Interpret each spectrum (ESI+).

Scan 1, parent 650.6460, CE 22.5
- TALL: 264.2686 [C18H34N+]
- MEDIUM: 282.2790 [C18H36NO+] 632.6340 [C42H82NO2+]
- SHORT: 252.2685 [C17H34N+] 614.6234 [C42H80NO+]
Best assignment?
Fragments are those of a ceramide. Mass fits Cer 18:1;O2/24:0, C42H83NO3, as [M+H]+. Double-bond positions are not determined. RT = 12.1 min

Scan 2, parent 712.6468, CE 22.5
- TALL: 467.4100 [C29H55O4+] 495.4410 [C31H59O4+]
- MEDIUM: 439.3785 [C27H51O4+]
- SHORT: 57.0704 [C4H9+] 71.0857 81.0700 [C6H9+] 85.1013 [C6H13+] 88.1124 [C5H14N+] 95.0853 [C7H11+] 97.1011 183.1753 [C12H23O+] 211.2058 [C14H27O+] 333.0934 523.4750 [C33H63O4+]
Identity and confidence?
Level 3: TG 40:0 | C43H82O6 | [M+NH4]+. Sum composition; the individual chains are not resolved. RT = 12.7 min

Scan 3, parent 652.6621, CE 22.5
- TALL: 634.6498 [C42H84NO2+]
- MEDIUM: 266.2842 [C18H36N+] 284.2948 [C18H38NO+]
- SHORT: 60.0447 302.3055 [C18H40NO2+] 368.3883 [C24H50NO+] 616.6395 [C42H82NO+] 652.6603 [C42H86NO3+ precursor]
Identity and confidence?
Cer 42:0;O2, C42H85NO3, [M+H]+ (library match). Sum composition; the individual chains are not resolved. Belongs to ceramide. RT = 12.4 min

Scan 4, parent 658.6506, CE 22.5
- TALL: 264.2689 [C18H34N+] 292.3000 [C20H38N+]
- MEDIUM: 658.6461 [C44H84NO2+ precursor]
- SHORT: 68.9040 70.9753 97.8725 112.1451 115.9745 282.2808 [C18H36NO+] 310.3113 [C20H40NO+] 490.9616 539.7051 640.6406 [C44H82NO+]
Annotation?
Composition C44H84NO2+; not identified further. Class: Sphingolipids. Confidence 1.00. RT = 12.1 min

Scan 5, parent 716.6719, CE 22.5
- TALL: 81.0699 [C6H9+] 95.0856 [C7H11+] 109.1017 [C8H13+] 123.1174 [C9H15+]
- MEDIUM: 74.9812 107.0858 [C8H11+] 135.1173 [C10H15+] 137.1332 [C10H17+] 149.1331 [C11H17+] 163.1481 [C12H19+] 169.2061 326.6781 383.4325 425.7916
Identity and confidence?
Formula C50H82O ([M+NH4]+), rings plus double bonds: 10. No structure assigned. RT = 12.6 min

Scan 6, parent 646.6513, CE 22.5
- TALL: 278.2838 [C19H36N+]
- MEDIUM: 296.2955 [C19H38NO+] 628.6414 [C43H82NO+] 646.6481 [C43H84NO2+ precursor]
- SHORT: 264.2680 [C18H34N+] 266.2856 [C18H36N+] 394.7901
Identity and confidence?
Composition C43H84NO2+; not identified further. Class: Sphingolipids. Confidence 0.99. RT = 12.3 min

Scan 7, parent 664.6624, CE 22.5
- TALL: 264.2687 [C18H34N+]
- MEDIUM: 278.2842 [C19H36N+] 282.2809 [C18H36NO+] 292.2999 [C20H38N+] 646.6509 [C43H84NO2+]
- SHORT: 252.2691 [C17H34N+] 628.6386 [C43H82NO+]
Which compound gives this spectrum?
ceramide; Cer 18:1;O2/25:0; C43H85NO3; [M+H]+. RT = 12.5 min

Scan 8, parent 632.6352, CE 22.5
- TALL: 264.2686 [C18H34N+]
- MEDIUM: 282.2791 [C18H36NO+] 632.6343 [C42H82NO2+ precursor]
- SHORT: 252.2688 [C17H34N+] 614.6234 [C42H80NO+]
What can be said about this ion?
Composition C42H82NO2+; not identified further. Class: Sphingolipids. Confidence 1.00. RT = 12.2 min

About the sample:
Organism: Homo sapiens
Acquired on: Thermo Q Exactive Orbitrap
Method: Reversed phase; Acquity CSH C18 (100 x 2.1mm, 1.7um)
Treatment: untreated control
Time: 24 h
Material: HepG2 cells
Strain: HepG2
Run details: variable: Control
Title: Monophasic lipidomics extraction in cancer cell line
